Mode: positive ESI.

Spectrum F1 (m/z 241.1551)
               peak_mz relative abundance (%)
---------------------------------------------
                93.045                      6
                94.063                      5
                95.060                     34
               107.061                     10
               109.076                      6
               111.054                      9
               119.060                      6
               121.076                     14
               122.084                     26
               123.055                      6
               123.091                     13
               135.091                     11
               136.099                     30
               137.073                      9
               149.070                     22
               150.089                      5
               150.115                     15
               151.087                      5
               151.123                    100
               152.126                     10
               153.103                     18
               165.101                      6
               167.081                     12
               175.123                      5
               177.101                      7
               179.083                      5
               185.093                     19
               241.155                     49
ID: C12H21N2O3+; most likely C12H20N2O3 as [M+H]+. No structure assigned. Observed at 29 s.
Fragment ions: m/z 241.155 C12H21N2O3+ precursor; m/z 185.093 C8H13N2O3+; m/z 177.101 C10H13N2O+; m/z 175.123 C11H15N2+; m/z 167.081 C8H11N2O2+; m/z 165.101 C9H13N2O+; m/z 153.103 C8H13N2O+; m/z 151.123 C9H15N2+; m/z 151.087 C8H11N2O+; m/z 150.115 C9H14N2+•; m/z 136.099 C8H12N2+•; m/z 135.091 C8H11N2+; m/z 123.091 C7H11N2+; m/z 123.055 C6H7N2O+; m/z 122.084 C7H10N2+•; m/z 121.076 C7H9N2+; m/z 119.060 C7H7N2+; m/z 109.076 C6H9N2+; m/z 107.061 C6H7N2+; m/z 95.060 C5H7N2+; m/z 93.045 C5H5N2+

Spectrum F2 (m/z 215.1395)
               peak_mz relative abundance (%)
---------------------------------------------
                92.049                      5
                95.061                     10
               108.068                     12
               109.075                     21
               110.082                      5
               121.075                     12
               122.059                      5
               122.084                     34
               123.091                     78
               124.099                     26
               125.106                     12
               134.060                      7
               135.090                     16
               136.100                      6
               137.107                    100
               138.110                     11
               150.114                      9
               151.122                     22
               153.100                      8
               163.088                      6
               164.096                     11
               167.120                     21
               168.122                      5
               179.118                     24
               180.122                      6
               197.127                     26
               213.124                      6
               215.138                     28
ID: C10H19N2O3+; most likely C10H18N2O3 as [M+H]+. No structure assigned. Observed at 36 s.
Fragment ions: m/z 215.138 C10H19N2O3+ precursor; m/z 197.127 C10H17N2O2+; m/z 179.118 C10H15N2O+; m/z 164.096 C9H12N2O+•; m/z 163.088 C9H11N2O+; m/z 151.122 C9H15N2+; m/z 150.114 C6H16NO3+; m/z 137.107 C8H13N2+; m/z 134.060 C8H8NO+; m/z 125.106 C7H13N2+; m/z 123.091 C7H11N2+; m/z 122.084 C7H10N2+•; m/z 122.059 C7H8NO+; m/z 121.075 C7H9N2+; m/z 109.075 C6H9N2+; m/z 108.068 C6H8N2+•; m/z 95.061 C5H7N2+; m/z 92.049 C6H6N+

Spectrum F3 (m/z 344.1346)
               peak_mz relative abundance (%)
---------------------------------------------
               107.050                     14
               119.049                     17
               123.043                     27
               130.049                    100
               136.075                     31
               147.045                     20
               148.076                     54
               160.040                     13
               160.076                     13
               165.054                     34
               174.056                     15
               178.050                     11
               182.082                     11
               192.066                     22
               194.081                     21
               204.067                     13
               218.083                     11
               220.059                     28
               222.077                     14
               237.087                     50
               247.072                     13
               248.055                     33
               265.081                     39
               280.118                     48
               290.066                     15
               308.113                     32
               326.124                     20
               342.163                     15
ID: C15H22NO8+; most likely C15H21NO8 as [M+H]+. No structure assigned. Class: Carboxylic acids and derivatives. Observed at 39 s.
Fragment ions: m/z 326.124 C15H20NO7+; m/z 308.113 C15H18NO6+; m/z 280.118 C14H18NO5+; m/z 248.055 C12H10NO5+; m/z 222.077 C11H12NO4+; m/z 194.081 C10H12NO3+; m/z 192.066 C10H10NO3+; m/z 182.082 C9H12NO3+; m/z 178.050 C9H8NO3+; m/z 165.054 C9H9O3+; m/z 160.076 C10H10NO+; m/z 160.040 C9H6NO2+; m/z 148.076 C9H10NO+; m/z 147.045 C9H7O2+; m/z 136.075 C8H10NO+; m/z 130.049 C5H8NO3+; m/z 123.043 C7H7O2+; m/z 119.049 C8H7O+; m/z 107.050 C7H7O+

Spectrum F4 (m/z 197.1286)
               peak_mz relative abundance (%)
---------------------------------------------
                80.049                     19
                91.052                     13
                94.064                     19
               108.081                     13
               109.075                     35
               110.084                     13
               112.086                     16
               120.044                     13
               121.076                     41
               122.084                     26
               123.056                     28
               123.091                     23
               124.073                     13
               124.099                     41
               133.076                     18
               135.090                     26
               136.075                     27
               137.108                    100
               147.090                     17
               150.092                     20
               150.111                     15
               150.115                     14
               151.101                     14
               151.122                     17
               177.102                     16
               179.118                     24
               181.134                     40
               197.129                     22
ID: Tentative composition C10H17N2O2+. Observed at 52 s.
Fragment ions: m/z 179.118 C10H15N2O+; m/z 151.122 C9H15N2+; m/z 150.115 C9H14N2+•; m/z 150.092 C9H12NO+; m/z 137.108 C8H13N2+; m/z 136.075 C8H10NO+; m/z 133.076 C8H9N2+; m/z 123.091 C7H11N2+; m/z 123.056 C6H7N2O+; m/z 122.084 C7H10N2+•; m/z 121.076 C7H9N2+; m/z 120.044 C7H6NO+; m/z 109.075 C6H9N2+; m/z 108.081 C7H10N+; m/z 94.064 C6H8N+; m/z 80.049 C5H6N+

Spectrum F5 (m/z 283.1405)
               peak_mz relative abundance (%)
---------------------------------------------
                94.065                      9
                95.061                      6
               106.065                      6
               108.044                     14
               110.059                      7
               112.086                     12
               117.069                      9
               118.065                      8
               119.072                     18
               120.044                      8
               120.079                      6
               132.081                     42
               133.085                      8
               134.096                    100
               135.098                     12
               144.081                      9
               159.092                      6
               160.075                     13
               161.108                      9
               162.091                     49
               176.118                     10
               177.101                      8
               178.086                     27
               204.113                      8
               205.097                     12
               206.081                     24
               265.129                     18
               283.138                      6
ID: C12H19N4O4+; most likely C12H18N4O4 as [M+H]+. No structure assigned. Class: Carboxylic acids and derivatives. Observed at 53 s.
Fragment ions: m/z 283.138 C12H19N4O4+ precursor; m/z 265.129 C12H17N4O3+; m/z 206.081 C11H12NO3+; m/z 205.097 C11H13N2O2+; m/z 204.113 C11H14N3O+; m/z 178.086 C10H12NO2+; m/z 177.101 C10H13N2O+; m/z 176.118 C10H14N3+; m/z 162.091 C10H12NO+; m/z 161.108 C10H13N2+; m/z 160.075 C10H10NO+; m/z 159.092 C10H11N2+; m/z 144.081 C10H10N+; m/z 134.096 C9H12N+; m/z 132.081 C9H10N+; m/z 120.044 C7H6NO+; m/z 119.072 C8H9N+•; m/z 118.065 C8H8N+; m/z 117.069 C9H9+; m/z 112.086 C5H10N3+; m/z 110.059 C6H8NO+; m/z 108.044 C6H6NO+; m/z 106.065 C7H8N+; m/z 95.061 C5H7N2+; m/z 94.065 C6H8N+

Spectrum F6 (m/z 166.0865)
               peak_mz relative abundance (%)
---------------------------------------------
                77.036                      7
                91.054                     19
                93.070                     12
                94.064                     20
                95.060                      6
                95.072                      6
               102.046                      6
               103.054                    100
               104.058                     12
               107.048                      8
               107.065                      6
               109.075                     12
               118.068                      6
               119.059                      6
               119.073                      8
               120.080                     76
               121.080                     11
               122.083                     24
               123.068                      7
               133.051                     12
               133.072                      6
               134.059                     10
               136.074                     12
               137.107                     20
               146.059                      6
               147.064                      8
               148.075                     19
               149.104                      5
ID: The ion is C9H12NO2+. Observed at 57 s.
Fragment ions: m/z 148.075 C9H10NO+; m/z 136.074 C8H10NO+; m/z 120.080 C8H10N+; m/z 107.048 C7H7O+; m/z 103.054 C8H7+; m/z 94.064 C6H8N+; m/z 93.070 C7H9+; m/z 91.054 C7H7+

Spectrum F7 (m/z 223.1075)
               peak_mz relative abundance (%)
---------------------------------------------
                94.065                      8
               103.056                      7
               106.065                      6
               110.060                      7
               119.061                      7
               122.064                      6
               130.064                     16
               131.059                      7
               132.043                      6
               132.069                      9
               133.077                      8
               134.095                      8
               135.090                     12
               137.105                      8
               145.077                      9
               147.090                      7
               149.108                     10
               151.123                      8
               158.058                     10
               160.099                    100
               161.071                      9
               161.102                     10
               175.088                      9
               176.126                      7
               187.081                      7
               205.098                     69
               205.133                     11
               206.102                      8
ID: The ion is C11H15N2O3+. Observed at 63 s.
Fragment ions: m/z 205.098 C11H13N2O2+; m/z 161.071 C9H9N2O+; m/z 160.099 C10H12N2+•; m/z 151.123 C9H15N2+; m/z 149.108 C9H13N2+; m/z 147.090 C9H11N2+; m/z 145.077 C9H9N2+; m/z 133.077 C8H9N2+; m/z 132.043 C8H6NO+; m/z 130.064 C9H8N+; m/z 119.061 C7H7N2+; m/z 110.060 C6H8NO+; m/z 106.065 C7H8N+; m/z 94.065 C6H8N+

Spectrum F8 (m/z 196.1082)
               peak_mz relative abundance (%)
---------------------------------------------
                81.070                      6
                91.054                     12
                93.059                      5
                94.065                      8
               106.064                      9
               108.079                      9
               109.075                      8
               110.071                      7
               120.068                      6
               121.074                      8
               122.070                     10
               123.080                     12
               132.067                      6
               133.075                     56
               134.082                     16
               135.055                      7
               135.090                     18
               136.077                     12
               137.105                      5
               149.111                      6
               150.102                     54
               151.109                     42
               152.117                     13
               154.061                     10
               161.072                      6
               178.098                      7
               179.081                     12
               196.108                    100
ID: The ion is C9H14N3O2+. Observed at 67 s.
Fragment ions: m/z 196.108 C9H14N3O2+ precursor; m/z 179.081 C9H11N2O2+; m/z 178.098 C9H12N3O+; m/z 161.072 C9H9N2O+; m/z 154.061 C6H8N3O2+; m/z 151.109 C8H13N3+•; m/z 150.102 C8H12N3+; m/z 136.077 C8H10NO+; m/z 135.055 C7H7N2O+; m/z 133.075 C8H9N2+; m/z 132.067 C8H8N2+•; m/z 123.080 C8H11O+; m/z 122.070 C6H8N3+; m/z 120.068 C7H8N2+•; m/z 110.071 C5H8N3+; m/z 109.075 C6H9N2+; m/z 106.064 C7H8N+; m/z 94.065 C6H8N+; m/z 91.054 C7H7+; m/z 81.070 C6H9+

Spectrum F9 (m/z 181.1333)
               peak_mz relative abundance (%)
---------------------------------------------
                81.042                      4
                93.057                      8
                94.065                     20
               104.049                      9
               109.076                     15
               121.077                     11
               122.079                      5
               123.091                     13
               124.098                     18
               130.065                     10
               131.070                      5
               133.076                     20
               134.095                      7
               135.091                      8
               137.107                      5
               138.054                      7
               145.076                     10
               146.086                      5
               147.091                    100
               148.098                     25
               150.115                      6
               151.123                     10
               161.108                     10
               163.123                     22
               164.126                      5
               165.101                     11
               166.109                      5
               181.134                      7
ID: C10H17N2O+; most likely C10H16N2O as [M+H]+. No structure assigned. Observed at 72 s.
Fragment ions: m/z 181.134 C10H17N2O+ precursor; m/z 165.101 C9H13N2O+; m/z 163.123 C10H15N2+; m/z 151.123 C9H15N2+; m/z 147.091 C9H11N2+; m/z 137.107 C8H13N2+; m/z 135.091 C8H11N2+; m/z 133.076 C8H9N2+; m/z 123.091 C7H11N2+; m/z 121.077 C7H9N2+; m/z 109.076 C6H9N2+; m/z 104.049 C7H6N+; m/z 94.065 C6H8N+

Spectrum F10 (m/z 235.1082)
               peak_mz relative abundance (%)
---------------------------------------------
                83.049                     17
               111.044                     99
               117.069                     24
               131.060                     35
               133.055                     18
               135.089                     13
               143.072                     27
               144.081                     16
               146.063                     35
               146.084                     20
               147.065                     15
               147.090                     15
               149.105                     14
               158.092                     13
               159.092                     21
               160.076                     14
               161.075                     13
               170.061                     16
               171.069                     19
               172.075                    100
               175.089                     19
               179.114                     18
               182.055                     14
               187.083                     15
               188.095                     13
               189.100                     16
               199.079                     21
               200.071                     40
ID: The ion is C12H15N2O3+. Observed at 75 s.
Fragment ions: m/z 200.071 C12H10NO2+; m/z 188.095 C11H12N2O+•; m/z 172.075 C11H10NO+; m/z 171.069 C11H9NO+•; m/z 170.061 C11H8NO+; m/z 160.076 C10H10NO+; m/z 159.092 C10H11N2+; m/z 146.084 C9H10N2+•; m/z 144.081 C10H10N+; m/z 143.072 C10H9N+•; m/z 131.060 C8H7N2+; m/z 117.069 C9H9+; m/z 111.044 C6H7O2+; m/z 83.049 C5H7O+

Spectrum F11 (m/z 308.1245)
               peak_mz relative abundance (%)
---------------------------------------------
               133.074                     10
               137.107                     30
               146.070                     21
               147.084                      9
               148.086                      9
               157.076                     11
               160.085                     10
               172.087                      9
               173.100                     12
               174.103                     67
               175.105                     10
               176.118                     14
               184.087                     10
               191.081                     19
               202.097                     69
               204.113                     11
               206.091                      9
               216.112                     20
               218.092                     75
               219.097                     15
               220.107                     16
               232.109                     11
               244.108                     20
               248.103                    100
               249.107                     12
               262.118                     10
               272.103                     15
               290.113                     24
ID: C14H18N3O5+; most likely C14H17N3O5 as [M+H]+. No structure assigned. Observed at 78 s.
Fragment ions: m/z 290.113 C14H16N3O4+; m/z 272.103 C14H14N3O3+; m/z 262.118 C13H16N3O3+; m/z 248.103 C12H14N3O3+; m/z 244.108 C13H14N3O2+; m/z 232.109 C12H14N3O2+; m/z 220.107 C11H14N3O2+; m/z 218.092 C11H12N3O2+; m/z 216.112 C12H14N3O+; m/z 206.091 C10H12N3O2+; m/z 204.113 C11H14N3O+; m/z 202.097 C11H12N3O+; m/z 191.081 C10H11N2O2+; m/z 184.087 C11H10N3+; m/z 176.118 C10H14N3+; m/z 174.103 C10H12N3+; m/z 172.087 C10H10N3+; m/z 157.076 C10H9N2+; m/z 148.086 C8H10N3+; m/z 146.070 C8H8N3+; m/z 137.107 C8H13N2+

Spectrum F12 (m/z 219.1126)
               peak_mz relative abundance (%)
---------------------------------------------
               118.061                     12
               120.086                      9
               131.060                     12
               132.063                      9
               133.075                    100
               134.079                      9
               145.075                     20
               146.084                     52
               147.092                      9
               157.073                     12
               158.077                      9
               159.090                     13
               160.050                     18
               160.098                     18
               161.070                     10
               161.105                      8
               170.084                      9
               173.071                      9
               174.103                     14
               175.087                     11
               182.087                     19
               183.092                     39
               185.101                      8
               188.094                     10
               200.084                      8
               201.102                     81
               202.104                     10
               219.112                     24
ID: The ion is C12H15N2O2+. Observed at 80 s.
Fragment ions: m/z 219.112 C12H15N2O2+ precursor; m/z 201.102 C12H13N2O+; m/z 188.094 C11H12N2O+•; m/z 183.092 C12H11N2+; m/z 175.087 C10H11N2O+; m/z 173.071 C10H9N2O+; m/z 161.070 C9H9N2O+; m/z 160.098 C10H12N2+•; m/z 147.092 C9H11N2+; m/z 146.084 C9H10N2+•; m/z 145.075 C9H9N2+; m/z 133.075 C8H9N2+; m/z 131.060 C8H7N2+

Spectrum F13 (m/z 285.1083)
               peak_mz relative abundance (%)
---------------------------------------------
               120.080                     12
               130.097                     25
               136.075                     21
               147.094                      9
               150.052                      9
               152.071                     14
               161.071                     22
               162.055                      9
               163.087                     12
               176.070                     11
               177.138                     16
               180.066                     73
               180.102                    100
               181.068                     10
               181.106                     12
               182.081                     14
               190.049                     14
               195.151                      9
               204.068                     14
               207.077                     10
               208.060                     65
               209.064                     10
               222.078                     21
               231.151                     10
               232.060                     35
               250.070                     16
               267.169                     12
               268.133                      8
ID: The ion is C12H17N2O6+. Observed at 89 s.
Fragment ions: m/z 250.070 C12H12NO5+; m/z 232.060 C12H10NO4+; m/z 208.060 C10H10NO4+; m/z 207.077 C10H11N2O3+; m/z 190.049 C10H8NO3+; m/z 182.081 C9H12NO3+; m/z 180.102 C10H14NO2+; m/z 180.066 C9H10NO3+; m/z 176.070 C10H10NO2+; m/z 163.087 C9H11N2O+; m/z 162.055 C9H8NO2+; m/z 161.071 C9H9N2O+; m/z 152.071 C8H10NO2+; m/z 136.075 C8H10NO+; m/z 120.080 C8H10N+

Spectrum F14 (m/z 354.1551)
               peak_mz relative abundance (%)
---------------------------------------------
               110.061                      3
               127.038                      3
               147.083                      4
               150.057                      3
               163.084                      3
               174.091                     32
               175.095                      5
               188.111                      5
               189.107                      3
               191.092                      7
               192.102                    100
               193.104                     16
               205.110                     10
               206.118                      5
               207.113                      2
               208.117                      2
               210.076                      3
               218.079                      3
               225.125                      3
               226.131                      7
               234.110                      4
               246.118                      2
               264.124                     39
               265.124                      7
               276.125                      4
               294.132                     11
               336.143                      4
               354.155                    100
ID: The ion is C17H24NO7+. Observed at 94 s.
Fragment ions: m/z 294.132 C15H20NO5+; m/z 264.124 C14H18NO4+; m/z 206.118 C12H16NO2+; m/z 192.102 C11H14NO2+; m/z 191.092 C8H15O5+; m/z 174.091 C11H12NO+

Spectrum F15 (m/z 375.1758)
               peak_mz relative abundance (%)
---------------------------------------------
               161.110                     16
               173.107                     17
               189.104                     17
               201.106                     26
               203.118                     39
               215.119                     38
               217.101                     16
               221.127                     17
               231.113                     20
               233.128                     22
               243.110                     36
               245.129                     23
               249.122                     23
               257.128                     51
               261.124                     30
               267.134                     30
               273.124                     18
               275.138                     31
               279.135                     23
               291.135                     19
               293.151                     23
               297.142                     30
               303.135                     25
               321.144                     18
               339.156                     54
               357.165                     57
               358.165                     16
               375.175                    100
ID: C16H27N2O8+; most likely C16H26N2O8 as [M+H]+. No structure assigned. Observed at 96 s.
Fragment ions: m/z 375.175 C16H27N2O8+ precursor; m/z 357.165 C16H25N2O7+; m/z 339.156 C16H23N2O6+; m/z 321.144 C16H21N2O5+; m/z 303.135 C16H19N2O4+; m/z 293.151 C15H21N2O4+; m/z 291.135 C15H19N2O4+; m/z 279.135 C14H19N2O4+; m/z 275.138 C15H19N2O3+; m/z 273.124 C15H17N2O3+; m/z 267.134 C13H19N2O4+; m/z 261.124 C14H17N2O3+; m/z 257.128 C15H17N2O2+; m/z 249.122 C13H17N2O3+; m/z 245.129 C14H17N2O2+; m/z 243.110 C11H17NO5+•; m/z 233.128 C13H17N2O2+; m/z 231.113 C13H15N2O2+; m/z 221.127 C12H17N2O2+; m/z 215.119 C13H15N2O+; m/z 203.118 C12H15N2O+; m/z 173.107 C11H13N2+

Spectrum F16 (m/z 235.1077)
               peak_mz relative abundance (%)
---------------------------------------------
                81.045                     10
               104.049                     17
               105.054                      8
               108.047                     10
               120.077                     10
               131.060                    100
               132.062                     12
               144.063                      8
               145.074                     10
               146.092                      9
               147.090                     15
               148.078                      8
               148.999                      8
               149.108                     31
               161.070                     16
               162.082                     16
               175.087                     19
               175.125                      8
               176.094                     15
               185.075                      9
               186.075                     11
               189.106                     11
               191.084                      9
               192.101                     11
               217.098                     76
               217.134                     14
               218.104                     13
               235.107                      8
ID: The ion is C12H15N2O3+. Observed at 98 s.
Fragment ions: m/z 235.107 C12H15N2O3+ precursor; m/z 218.104 C12H14N2O2+•; m/z 217.098 C12H13N2O2+; m/z 192.101 C11H14NO2+; m/z 176.094 C10H12N2O+•; m/z 175.087 C10H11N2O+; m/z 161.070 C9H9N2O+; m/z 149.108 C9H13N2+; m/z 131.060 C8H7N2+; m/z 104.049 C7H6N+; m/z 81.045 C4H5N2+

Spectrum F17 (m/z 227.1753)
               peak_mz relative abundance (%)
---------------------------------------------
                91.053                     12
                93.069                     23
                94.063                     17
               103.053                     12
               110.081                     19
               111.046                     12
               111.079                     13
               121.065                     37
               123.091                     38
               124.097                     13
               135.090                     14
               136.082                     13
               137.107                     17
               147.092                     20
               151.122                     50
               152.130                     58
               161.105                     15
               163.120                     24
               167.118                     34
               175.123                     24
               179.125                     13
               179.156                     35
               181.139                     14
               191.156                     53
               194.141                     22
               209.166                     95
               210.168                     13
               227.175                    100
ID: Tentative composition C12H23N2O2+. Observed at 99 s.
Fragment ions: m/z 227.175 C12H23N2O2+ precursor; m/z 209.166 C12H21N2O+; m/z 194.141 C11H18N2O+•; m/z 191.156 C12H19N2+; m/z 175.123 C11H15N2+; m/z 167.118 C9H15N2O+; m/z 151.122 C9H15N2+; m/z 147.092 C9H11N2+; m/z 137.107 C8H13N2+; m/z 123.091 C7H11N2+; m/z 121.065 C8H9O+; m/z 111.079 C7H11O+; m/z 103.053 C8H7+; m/z 93.069 C7H9+

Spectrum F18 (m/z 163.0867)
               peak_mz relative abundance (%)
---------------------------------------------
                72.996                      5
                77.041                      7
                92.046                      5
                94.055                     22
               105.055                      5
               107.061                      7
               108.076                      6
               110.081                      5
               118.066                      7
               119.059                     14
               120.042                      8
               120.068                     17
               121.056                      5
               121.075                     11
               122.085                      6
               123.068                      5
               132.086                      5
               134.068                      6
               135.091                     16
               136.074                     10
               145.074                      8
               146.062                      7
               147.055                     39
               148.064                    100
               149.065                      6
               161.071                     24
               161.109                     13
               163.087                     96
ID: C9H11N2O+; most likely C9H10N2O as [M+H]+. No structure assigned. Observed at 101 s.
Fragment ions: m/z 163.087 C9H11N2O+ precursor; m/z 148.064 C8H8N2O+•; m/z 147.055 C8H7N2O+; m/z 135.091 C8H11N2+; m/z 121.075 C7H9N2+; m/z 120.068 C7H8N2+•; m/z 119.059 C7H7N2+; m/z 118.066 C8H8N+; m/z 107.061 C6H7N2+

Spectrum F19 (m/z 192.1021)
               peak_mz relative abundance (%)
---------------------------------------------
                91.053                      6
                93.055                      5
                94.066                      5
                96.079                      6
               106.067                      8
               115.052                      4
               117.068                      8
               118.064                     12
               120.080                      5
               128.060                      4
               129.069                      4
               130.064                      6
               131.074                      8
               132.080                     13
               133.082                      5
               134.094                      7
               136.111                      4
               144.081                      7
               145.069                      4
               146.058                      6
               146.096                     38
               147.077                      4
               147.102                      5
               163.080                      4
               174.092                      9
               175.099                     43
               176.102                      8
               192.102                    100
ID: The ion is C11H14NO2+. Observed at 102 s.
Fragment ions: m/z 192.102 C11H14NO2+ precursor; m/z 175.099 C11H13NO+•; m/z 174.092 C11H12NO+; m/z 146.096 C10H12N+; m/z 144.081 C10H10N+; m/z 136.111 C9H14N+; m/z 132.080 C9H10N+; m/z 131.074 C9H9N+•; m/z 130.064 C9H8N+; m/z 129.069 C10H9+; m/z 120.080 C8H10N+; m/z 118.064 C8H8N+; m/z 94.066 C6H8N+; m/z 91.053 C7H7+

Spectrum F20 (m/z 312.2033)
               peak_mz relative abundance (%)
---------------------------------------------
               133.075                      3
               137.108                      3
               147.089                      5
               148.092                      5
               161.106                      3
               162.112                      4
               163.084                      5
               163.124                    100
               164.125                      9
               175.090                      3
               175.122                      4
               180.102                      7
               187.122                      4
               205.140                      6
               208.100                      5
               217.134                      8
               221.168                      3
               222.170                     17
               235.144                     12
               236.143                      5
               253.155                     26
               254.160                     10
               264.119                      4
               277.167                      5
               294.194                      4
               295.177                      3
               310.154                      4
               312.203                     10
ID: Ion C14H26N5O3+; neutral C14H25N5O3, RDBE 5; structure open. Observed at 105 s.
Fragment ions: m/z 312.203 C14H26N5O3+ precursor; m/z 277.167 C14H21N4O2+; m/z 253.155 C13H21N2O3+; m/z 235.144 C13H19N2O2+; m/z 222.170 C11H20N5+; m/z 217.134 C13H17N2O+; m/z 187.122 C12H15N2+; m/z 180.102 C10H14NO2+; m/z 175.122 C11H15N2+; m/z 163.124 C10H15N2+; m/z 162.112 C7H16NO3+

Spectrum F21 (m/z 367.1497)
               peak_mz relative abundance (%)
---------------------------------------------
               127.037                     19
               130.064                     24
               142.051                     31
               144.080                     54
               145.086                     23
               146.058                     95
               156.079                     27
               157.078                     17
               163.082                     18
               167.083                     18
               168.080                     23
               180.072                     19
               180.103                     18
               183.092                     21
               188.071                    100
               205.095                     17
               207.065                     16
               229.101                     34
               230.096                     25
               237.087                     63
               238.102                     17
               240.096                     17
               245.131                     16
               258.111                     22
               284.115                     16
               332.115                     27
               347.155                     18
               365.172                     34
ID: C17H23N2O7+; most likely C17H22N2O7 as [M+H]+. No structure assigned. Observed at 106 s.
Chance of each structure for C17H22N2O7 [M+H]+: 0.21 1-beta-D-Glucopyranosyl-L-tryptophan, NC(Cc1cn(C2OC(CO)C(O)C(O)C2O)c2ccccc12)C(=O)O; 0.03 Tryptophan 2-C-mannoside, NC(Cc1c(C2OC(CO)C(O)C(O)C2O)[nH]c2ccccc12)C(=O)O; 0.76 something else
Fragment ions: m/z 332.115 C17H18NO6+; m/z 284.115 C16H16N2O3+•; m/z 258.111 C15H16NO3+; m/z 237.087 C11H13N2O4+; m/z 207.065 C11H11O4+; m/z 205.095 C11H13N2O2+; m/z 188.071 C11H10NO2+; m/z 183.092 C12H11N2+; m/z 180.103 C10H14NO2+; m/z 168.080 C12H10N+; m/z 144.080 C10H10N+; m/z 142.051 C6H8NO3+; m/z 130.064 C9H8N+

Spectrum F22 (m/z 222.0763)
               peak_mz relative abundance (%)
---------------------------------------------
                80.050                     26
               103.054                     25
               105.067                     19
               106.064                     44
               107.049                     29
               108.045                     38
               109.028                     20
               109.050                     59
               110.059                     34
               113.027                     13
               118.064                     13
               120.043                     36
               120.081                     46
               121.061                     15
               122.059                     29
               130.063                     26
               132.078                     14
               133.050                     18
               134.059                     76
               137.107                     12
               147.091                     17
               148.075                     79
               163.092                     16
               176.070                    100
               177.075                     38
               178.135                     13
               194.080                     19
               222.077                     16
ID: C11H12NO4+; most likely C11H11NO4 as [M+H]+. No structure assigned. Observed at 123 s.
Chance of each structure for C11H11NO4 [M+H]+: 0.20 1-(4-hydroxyphenyl)-5-oxopyrrolidine-2-carboxylic acid, O=C(O)C1CCC(=O)N1c1ccc(O)cc1; 0.80 something else
Fragment ions: m/z 222.077 C11H12NO4+ precursor; m/z 194.080 C10H12NO3+; m/z 176.070 C10H10NO2+; m/z 148.075 C9H10NO+; m/z 134.059 C8H8NO+; m/z 133.050 C5H9O4+; m/z 120.081 C8H10N+; m/z 118.064 C8H8N+; m/z 110.059 C6H8NO+; m/z 109.028 C6H5O2+; m/z 108.045 C6H6NO+; m/z 107.049 C7H7O+; m/z 106.064 C7H8N+; m/z 103.054 C8H7+; m/z 80.050 C5H6N+

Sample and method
Organism or sample type: Solanum tuberosum
MS platform: maXis Impact
Flesh color: Red
Treatment: Chips
Material: potato tuber
Strain: All Red
Method: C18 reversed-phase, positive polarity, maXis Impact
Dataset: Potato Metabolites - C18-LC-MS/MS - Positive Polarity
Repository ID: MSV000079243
